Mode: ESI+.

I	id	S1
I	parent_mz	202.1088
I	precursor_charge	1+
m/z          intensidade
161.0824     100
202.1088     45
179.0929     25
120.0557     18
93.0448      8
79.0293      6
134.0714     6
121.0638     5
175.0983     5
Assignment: The ion is C10H12N5+. Estimated probability 0.99. RT 11.4 min.
Fragment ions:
79.0293 C4H3N2+
93.0448 C5H5N2+
120.0557 C6H6N3+ loss of C4H6N2
134.0714 C7H8N3+ loss of C3H4N2
161.0824 C8H9N4+ loss of C2H3N
175.0983 C9H11N4+ loss of HCN
202.1088 C10H12N5+ (precursor)

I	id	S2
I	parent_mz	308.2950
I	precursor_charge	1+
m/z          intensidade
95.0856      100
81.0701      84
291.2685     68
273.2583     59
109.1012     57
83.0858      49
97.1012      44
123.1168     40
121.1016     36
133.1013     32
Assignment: The ion is C20H38NO+. Estimated probability 1.00. RT 11.4 min.
Fragment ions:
81.0701 C6H9+
83.0858 C6H11+
95.0856 C7H11+
97.1012 C7H13+
109.1012 C8H13+
121.1016 C9H13+
123.1168 C9H15+
133.1013 C10H13+
273.2583 C20H33+ loss of H2O + NH3
291.2685 C20H35O+ loss of NH3

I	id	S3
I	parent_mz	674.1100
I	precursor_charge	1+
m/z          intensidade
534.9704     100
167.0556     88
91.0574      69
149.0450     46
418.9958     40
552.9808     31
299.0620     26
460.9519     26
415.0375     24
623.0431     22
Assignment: No confident match or formula. RT 11.4 min.

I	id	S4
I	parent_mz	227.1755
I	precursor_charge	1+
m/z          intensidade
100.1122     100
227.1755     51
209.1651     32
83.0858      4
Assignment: The ion is C12H23N2O2+. Estimated probability 1.00. RT 11.5 min.
Fragment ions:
83.0858 C6H11+
100.1122 C6H14N+
209.1651 C12H21N2O+ loss of H2O
227.1755 C12H23N2O2+ (precursor)

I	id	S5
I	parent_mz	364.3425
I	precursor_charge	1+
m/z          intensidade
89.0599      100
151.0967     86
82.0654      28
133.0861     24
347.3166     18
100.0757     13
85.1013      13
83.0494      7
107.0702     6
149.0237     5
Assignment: The ion is C20H46NO4+. Class: Organooxygen compounds. Estimated probability 1.00. RT 11.5 min.
Fragment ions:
83.0494 C5H7O+
85.1013 C6H13+
107.0702 C4H11O3+
151.0967 C6H15O4+
347.3166 C20H43O4+ loss of NH3

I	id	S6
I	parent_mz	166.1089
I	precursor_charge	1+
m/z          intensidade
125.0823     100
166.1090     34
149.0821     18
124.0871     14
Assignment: The ion is C7H12N5+. Estimated probability 1.00. RT 11.5 min.
Fragment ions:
124.0871 C6H10N3+ loss of CH2N2
125.0823 C5H9N4+ loss of C2H3N
149.0821 C7H9N4+ loss of NH3
166.1090 C7H12N5+ (precursor)

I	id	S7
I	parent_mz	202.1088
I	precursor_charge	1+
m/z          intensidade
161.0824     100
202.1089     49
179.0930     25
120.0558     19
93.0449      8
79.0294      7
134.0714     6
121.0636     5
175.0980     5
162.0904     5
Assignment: The ion is C10H12N5+. Estimated probability 0.99. RT 11.5 min.
Fragment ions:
79.0294 C4H3N2+
93.0449 C5H5N2+
120.0558 C6H6N3+ loss of C4H6N2
134.0714 C7H8N3+ loss of C3H4N2
161.0824 C8H9N4+ loss of C2H3N
175.0980 C9H11N4+ loss of HCN
202.1089 C10H12N5+ (precursor)

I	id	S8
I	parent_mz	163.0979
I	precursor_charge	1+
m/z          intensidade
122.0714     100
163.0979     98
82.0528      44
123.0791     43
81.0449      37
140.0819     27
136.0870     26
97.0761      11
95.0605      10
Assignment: The ion is C8H11N4+. Estimated probability 1.00. RT 11.5 min.
Fragment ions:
81.0449 C4H5N2+ loss of C4H6N2
95.0605 C5H7N2+ loss of C3H4N2
97.0761 C5H9N2+ loss of C3H2N2
122.0714 C6H8N3+ loss of C2H3N
123.0791 C6H9N3+•
136.0870 C7H10N3+ loss of HCN
163.0979 C8H11N4+ (precursor)

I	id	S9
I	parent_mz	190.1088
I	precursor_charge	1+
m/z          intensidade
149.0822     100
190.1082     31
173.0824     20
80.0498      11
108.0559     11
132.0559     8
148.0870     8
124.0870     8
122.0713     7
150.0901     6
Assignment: The ion is C9H12N5+. Estimated probability 0.99. RT 11.5 min.
Fragment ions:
80.0498 C5H6N+
108.0559 C5H6N3+ loss of C4H6N2
122.0713 C6H8N3+ loss of C3H4N2
124.0870 C6H10N3+ loss of C3H2N2
132.0559 C7H6N3+ loss of C2H6N2
148.0870 C8H10N3+ loss of CH2N2
149.0822 C7H9N4+ loss of C2H3N
173.0824 C9H9N4+ loss of NH3
190.1082 C9H12N5+ (precursor)

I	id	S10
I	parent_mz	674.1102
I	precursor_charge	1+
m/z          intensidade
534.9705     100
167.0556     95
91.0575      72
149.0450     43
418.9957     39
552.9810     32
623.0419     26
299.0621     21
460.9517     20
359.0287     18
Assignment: No annotation. RT 11.5 min.

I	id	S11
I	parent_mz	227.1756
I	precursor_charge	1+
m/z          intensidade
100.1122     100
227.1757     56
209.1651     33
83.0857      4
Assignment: The ion is C12H23N2O2+. Estimated probability 1.00. RT 11.6 min.
Fragment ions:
83.0857 C6H11+
100.1122 C6H14N+
209.1651 C12H21N2O+ loss of H2O
227.1757 C12H23N2O2+ (precursor)

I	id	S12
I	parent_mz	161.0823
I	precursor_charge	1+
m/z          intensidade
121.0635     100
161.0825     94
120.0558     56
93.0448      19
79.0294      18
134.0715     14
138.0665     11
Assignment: The ion is C8H9N4+. Estimated probability 1.00. RT 11.6 min.
Fragment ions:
79.0294 C4H3N2+ loss of C4H6N2
93.0448 C5H5N2+ loss of C3H4N2
120.0558 C6H6N3+ loss of C2H3N
121.0635 C6H7N3+•
134.0715 C7H8N3+ loss of HCN
161.0825 C8H9N4+ (precursor)

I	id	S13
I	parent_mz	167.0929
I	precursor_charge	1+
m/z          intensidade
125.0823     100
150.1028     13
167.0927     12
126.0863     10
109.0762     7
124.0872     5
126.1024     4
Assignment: C7H11N4O+; most likely C7H10N4O as [M+H]+. No structure assigned. Class: Organonitrogen compounds. Estimated probability 0.94. RT 11.6 min.
Candidates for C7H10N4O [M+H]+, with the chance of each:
CC(=O)Nc1nc(C)nc(C)n1 (in silico) 0.06
CC(=O)Nc1nnc(C)c(C)n1 (in silico) 0.05
N-[6-(methylamino)pyrimidin-4-yl]acetamide, CNc1cc(NC(C)=O)ncn1 0.04
none of these 0.85
Fragment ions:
109.0762 C6H9N2+ loss of CH2N2O
124.0872 C6H10N3+ loss of HNCO
125.0823 C5H9N4+ loss of C2H2O
167.0927 C7H11N4O+ (precursor)

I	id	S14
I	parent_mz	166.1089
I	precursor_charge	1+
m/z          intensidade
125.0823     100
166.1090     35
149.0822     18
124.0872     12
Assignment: The ion is C7H12N5+. Estimated probability 1.00. RT 11.6 min.
Fragment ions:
124.0872 C6H10N3+ loss of CH2N2
125.0823 C5H9N4+ loss of C2H3N
149.0822 C7H9N4+ loss of NH3
166.1090 C7H12N5+ (precursor)

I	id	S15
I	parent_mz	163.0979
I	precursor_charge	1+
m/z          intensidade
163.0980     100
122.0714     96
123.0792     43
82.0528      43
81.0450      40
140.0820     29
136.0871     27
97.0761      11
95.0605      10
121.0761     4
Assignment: The ion is C8H11N4+. Estimated probability 1.00. RT 11.6 min.
Fragment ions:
81.0450 C4H5N2+ loss of C4H6N2
95.0605 C5H7N2+ loss of C3H4N2
97.0761 C5H9N2+ loss of C3H2N2
121.0761 C7H9N2+ loss of CH2N2
122.0714 C6H8N3+ loss of C2H3N
123.0792 C6H9N3+•
136.0871 C7H10N3+ loss of HCN
163.0980 C8H11N4+ (precursor)

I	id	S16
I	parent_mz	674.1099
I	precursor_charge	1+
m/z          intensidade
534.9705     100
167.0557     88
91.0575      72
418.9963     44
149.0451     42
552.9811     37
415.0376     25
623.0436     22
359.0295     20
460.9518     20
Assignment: Not annotated. RT 11.6 min.

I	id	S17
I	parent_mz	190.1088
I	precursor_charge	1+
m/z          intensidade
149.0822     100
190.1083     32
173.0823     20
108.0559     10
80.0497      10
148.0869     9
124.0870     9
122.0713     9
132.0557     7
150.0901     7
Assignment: The ion is C9H12N5+. Estimated probability 0.99. RT 11.7 min.
Fragment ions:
80.0497 C5H6N+
108.0559 C5H6N3+ loss of C4H6N2
122.0713 C6H8N3+ loss of C3H4N2
124.0870 C6H10N3+ loss of C3H2N2
132.0557 C7H6N3+ loss of C2H6N2
148.0869 C8H10N3+ loss of CH2N2
149.0822 C7H9N4+ loss of C2H3N
173.0823 C9H9N4+ loss of NH3
190.1083 C9H12N5+ (precursor)

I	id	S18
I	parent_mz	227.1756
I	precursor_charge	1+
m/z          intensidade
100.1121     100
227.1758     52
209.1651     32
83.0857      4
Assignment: The ion is C12H23N2O2+. Estimated probability 1.00. RT 11.7 min.
Fragment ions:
83.0857 C6H11+
100.1121 C6H14N+
209.1651 C12H21N2O+ loss of H2O
227.1758 C12H23N2O2+ (precursor)

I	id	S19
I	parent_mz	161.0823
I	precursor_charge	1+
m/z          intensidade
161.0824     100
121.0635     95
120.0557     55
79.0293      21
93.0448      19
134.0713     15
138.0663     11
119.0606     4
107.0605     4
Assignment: The ion is C8H9N4+. Estimated probability 1.00. RT 11.7 min.
Fragment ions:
79.0293 C4H3N2+ loss of C4H6N2
93.0448 C5H5N2+ loss of C3H4N2
107.0605 C6H7N2+ loss of C2H2N2
119.0606 C7H7N2+ loss of CH2N2
120.0557 C6H6N3+ loss of C2H3N
121.0635 C6H7N3+•
134.0713 C7H8N3+ loss of HCN
161.0824 C8H9N4+ (precursor)

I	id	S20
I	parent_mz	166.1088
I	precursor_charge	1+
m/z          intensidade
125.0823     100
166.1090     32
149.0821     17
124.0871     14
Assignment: The ion is C7H12N5+. Estimated probability 1.00. RT 11.7 min.
Fragment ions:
124.0871 C6H10N3+ loss of CH2N2
125.0823 C5H9N4+ loss of C2H3N
149.0821 C7H9N4+ loss of NH3
166.1090 C7H12N5+ (precursor)

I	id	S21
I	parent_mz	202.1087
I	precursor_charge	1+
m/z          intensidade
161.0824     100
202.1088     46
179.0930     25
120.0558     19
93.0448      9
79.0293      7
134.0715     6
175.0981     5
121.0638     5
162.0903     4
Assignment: The ion is C10H12N5+. Estimated probability 0.99. RT 11.7 min.
Fragment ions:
79.0293 C4H3N2+
93.0448 C5H5N2+
120.0558 C6H6N3+ loss of C4H6N2
134.0715 C7H8N3+ loss of C3H4N2
161.0824 C8H9N4+ loss of C2H3N
175.0981 C9H11N4+ loss of HCN
202.1088 C10H12N5+ (precursor)

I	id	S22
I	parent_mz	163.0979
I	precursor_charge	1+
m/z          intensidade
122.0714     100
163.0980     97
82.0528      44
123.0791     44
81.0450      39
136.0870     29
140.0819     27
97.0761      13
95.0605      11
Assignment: The ion is C8H11N4+. Estimated probability 1.00. RT 11.7 min.
Fragment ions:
81.0450 C4H5N2+ loss of C4H6N2
95.0605 C5H7N2+ loss of C3H4N2
97.0761 C5H9N2+ loss of C3H2N2
122.0714 C6H8N3+ loss of C2H3N
123.0791 C6H9N3+•
136.0870 C7H10N3+ loss of HCN
163.0980 C8H11N4+ (precursor)

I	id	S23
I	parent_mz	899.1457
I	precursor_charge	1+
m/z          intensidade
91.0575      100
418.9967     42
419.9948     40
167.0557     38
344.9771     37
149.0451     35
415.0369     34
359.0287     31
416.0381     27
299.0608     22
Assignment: No annotation. RT 11.8 min.

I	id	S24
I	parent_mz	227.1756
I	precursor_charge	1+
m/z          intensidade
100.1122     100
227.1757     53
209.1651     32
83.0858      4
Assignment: The ion is C12H23N2O2+. Estimated probability 1.00. RT 11.8 min.
Fragment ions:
83.0858 C6H11+
100.1122 C6H14N+
209.1651 C12H21N2O+ loss of H2O
227.1757 C12H23N2O2+ (precursor)

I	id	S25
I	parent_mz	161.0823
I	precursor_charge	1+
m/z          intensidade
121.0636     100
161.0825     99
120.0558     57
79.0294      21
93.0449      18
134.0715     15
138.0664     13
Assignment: The ion is C8H9N4+. Estimated probability 1.00. RT 11.8 min.
Fragment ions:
79.0294 C4H3N2+ loss of C4H6N2
93.0449 C5H5N2+ loss of C3H4N2
120.0558 C6H6N3+ loss of C2H3N
121.0636 C6H7N3+•
134.0715 C7H8N3+ loss of HCN
161.0825 C8H9N4+ (precursor)

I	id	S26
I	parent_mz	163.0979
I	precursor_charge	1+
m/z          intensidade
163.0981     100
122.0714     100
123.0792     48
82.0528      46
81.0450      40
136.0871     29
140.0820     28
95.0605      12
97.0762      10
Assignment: The ion is C8H11N4+. Estimated probability 1.00. RT 11.8 min.
Fragment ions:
81.0450 C4H5N2+ loss of C4H6N2
95.0605 C5H7N2+ loss of C3H4N2
97.0762 C5H9N2+ loss of C3H2N2
122.0714 C6H8N3+ loss of C2H3N
123.0792 C6H9N3+•
136.0871 C7H10N3+ loss of HCN
163.0981 C8H11N4+ (precursor)

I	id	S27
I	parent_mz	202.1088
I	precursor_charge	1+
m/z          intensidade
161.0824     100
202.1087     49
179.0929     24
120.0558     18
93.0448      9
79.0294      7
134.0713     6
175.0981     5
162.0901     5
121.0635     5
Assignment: The ion is C10H12N5+. Estimated probability 0.99. RT 11.8 min.
Fragment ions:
79.0294 C4H3N2+
93.0448 C5H5N2+
120.0558 C6H6N3+ loss of C4H6N2
134.0713 C7H8N3+ loss of C3H4N2
161.0824 C8H9N4+ loss of C2H3N
175.0981 C9H11N4+ loss of HCN
202.1087 C10H12N5+ (precursor)

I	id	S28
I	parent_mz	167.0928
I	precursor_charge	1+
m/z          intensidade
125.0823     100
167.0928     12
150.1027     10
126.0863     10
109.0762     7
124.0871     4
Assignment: C7H11N4O+; most likely C7H10N4O as [M+H]+. No structure assigned. Estimated probability 0.94. RT 11.9 min.
Candidates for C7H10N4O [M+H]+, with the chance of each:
CC(=O)Nc1nc(C)nc(C)n1 (in silico) 0.06
CC(=O)Nc1nnc(C)c(C)n1 (in silico) 0.05
N-[6-(methylamino)pyrimidin-4-yl]acetamide, CNc1cc(NC(C)=O)ncn1 0.04
none of these 0.85
Fragment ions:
109.0762 C6H9N2+ loss of CH2N2O
124.0871 C6H10N3+ loss of HNCO
125.0823 C5H9N4+ loss of C2H2O
167.0928 C7H11N4O+ (precursor)

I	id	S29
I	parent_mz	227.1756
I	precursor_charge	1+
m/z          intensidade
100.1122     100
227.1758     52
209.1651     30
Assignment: The ion is C12H23N2O2+. Estimated probability 1.00. RT 11.9 min.
Fragment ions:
100.1122 C6H14N+
209.1651 C12H21N2O+ loss of H2O
227.1758 C12H23N2O2+ (precursor)

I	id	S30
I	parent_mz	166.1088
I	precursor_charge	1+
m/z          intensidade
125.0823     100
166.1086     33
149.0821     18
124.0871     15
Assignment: The ion is C7H12N5+. Estimated probability 1.00. RT 11.9 min.
Fragment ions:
124.0871 C6H10N3+ loss of CH2N2
125.0823 C5H9N4+ loss of C2H3N
149.0821 C7H9N4+ loss of NH3
166.1086 C7H12N5+ (precursor)

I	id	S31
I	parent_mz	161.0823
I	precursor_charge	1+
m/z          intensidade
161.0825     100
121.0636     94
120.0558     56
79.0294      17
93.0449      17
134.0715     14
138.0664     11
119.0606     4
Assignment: The ion is C8H9N4+. Estimated probability 1.00. RT 11.9 min.
Fragment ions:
79.0294 C4H3N2+ loss of C4H6N2
93.0449 C5H5N2+ loss of C3H4N2
119.0606 C7H7N2+ loss of CH2N2
120.0558 C6H6N3+ loss of C2H3N
121.0636 C6H7N3+•
134.0715 C7H8N3+ loss of HCN
161.0825 C8H9N4+ (precursor)

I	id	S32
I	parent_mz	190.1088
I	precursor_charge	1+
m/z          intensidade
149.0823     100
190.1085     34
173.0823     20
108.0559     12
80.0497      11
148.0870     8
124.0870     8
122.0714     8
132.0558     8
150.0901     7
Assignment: The ion is C9H12N5+. Estimated probability 0.99. RT 11.9 min.
Fragment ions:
80.0497 C5H6N+
108.0559 C5H6N3+ loss of C4H6N2
122.0714 C6H8N3+ loss of C3H4N2
124.0870 C6H10N3+ loss of C3H2N2
132.0558 C7H6N3+ loss of C2H6N2
148.0870 C8H10N3+ loss of CH2N2
149.0823 C7H9N4+ loss of C2H3N
173.0823 C9H9N4+ loss of NH3
190.1085 C9H12N5+ (precursor)

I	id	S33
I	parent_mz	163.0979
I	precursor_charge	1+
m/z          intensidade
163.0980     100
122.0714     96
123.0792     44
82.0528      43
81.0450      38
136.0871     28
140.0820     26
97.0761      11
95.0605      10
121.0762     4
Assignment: The ion is C8H11N4+. Estimated probability 1.00. RT 11.9 min.
Fragment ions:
81.0450 C4H5N2+ loss of C4H6N2
95.0605 C5H7N2+ loss of C3H4N2
97.0761 C5H9N2+ loss of C3H2N2
121.0762 C7H9N2+ loss of CH2N2
122.0714 C6H8N3+ loss of C2H3N
123.0792 C6H9N3+•
136.0871 C7H10N3+ loss of HCN
163.0980 C8H11N4+ (precursor)

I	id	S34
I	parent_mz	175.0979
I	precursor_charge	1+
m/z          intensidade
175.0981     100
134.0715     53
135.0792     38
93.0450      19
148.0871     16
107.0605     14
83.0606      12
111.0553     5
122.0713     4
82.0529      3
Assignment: The ion is C9H11N4+. Estimated probability 0.97. RT 11.9 min.
Fragment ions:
83.0606 C4H7N2+ loss of C5H4N2
93.0450 C5H5N2+ loss of C4H6N2
107.0605 C6H7N2+ loss of C3H4N2
122.0713 C6H8N3+ loss of C3H3N
134.0715 C7H8N3+ loss of C2H3N
135.0792 C7H9N3+•
148.0871 C8H10N3+ loss of HCN
175.0981 C9H11N4+ (precursor)

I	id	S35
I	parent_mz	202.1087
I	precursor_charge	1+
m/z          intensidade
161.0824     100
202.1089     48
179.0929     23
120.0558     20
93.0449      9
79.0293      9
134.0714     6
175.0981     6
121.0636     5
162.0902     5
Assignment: The ion is C10H12N5+. Estimated probability 1.00. RT 12.0 min.
Fragment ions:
79.0293 C4H3N2+
93.0449 C5H5N2+
120.0558 C6H6N3+ loss of C4H6N2
134.0714 C7H8N3+ loss of C3H4N2
161.0824 C8H9N4+ loss of C2H3N
175.0981 C9H11N4+ loss of HCN
202.1089 C10H12N5+ (precursor)

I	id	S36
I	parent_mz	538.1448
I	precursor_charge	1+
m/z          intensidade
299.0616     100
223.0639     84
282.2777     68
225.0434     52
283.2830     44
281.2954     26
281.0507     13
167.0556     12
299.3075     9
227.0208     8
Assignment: Not annotated. RT 12.0 min.

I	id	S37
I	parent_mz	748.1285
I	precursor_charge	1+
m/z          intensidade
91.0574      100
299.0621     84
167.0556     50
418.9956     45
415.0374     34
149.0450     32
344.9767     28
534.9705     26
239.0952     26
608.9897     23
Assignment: No confident match or formula. RT 12.0 min.

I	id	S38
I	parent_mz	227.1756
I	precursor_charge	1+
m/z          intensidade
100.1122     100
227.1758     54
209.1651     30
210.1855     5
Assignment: The ion is C12H23N2O2+. Estimated probability 1.00. RT 12.0 min.
Fragment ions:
100.1122 C6H14N+
209.1651 C12H21N2O+ loss of H2O
227.1758 C12H23N2O2+ (precursor)

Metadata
Source given for the study: environmental samples
Instrument: Q Exactive
Study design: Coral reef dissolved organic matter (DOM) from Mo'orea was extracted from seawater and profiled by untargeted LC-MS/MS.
Material: seawater DOM (PPL extract)
Method: Q Exactive LC-MS/MS, PPL extract
Setting: coral reef, Mo'orea
Study: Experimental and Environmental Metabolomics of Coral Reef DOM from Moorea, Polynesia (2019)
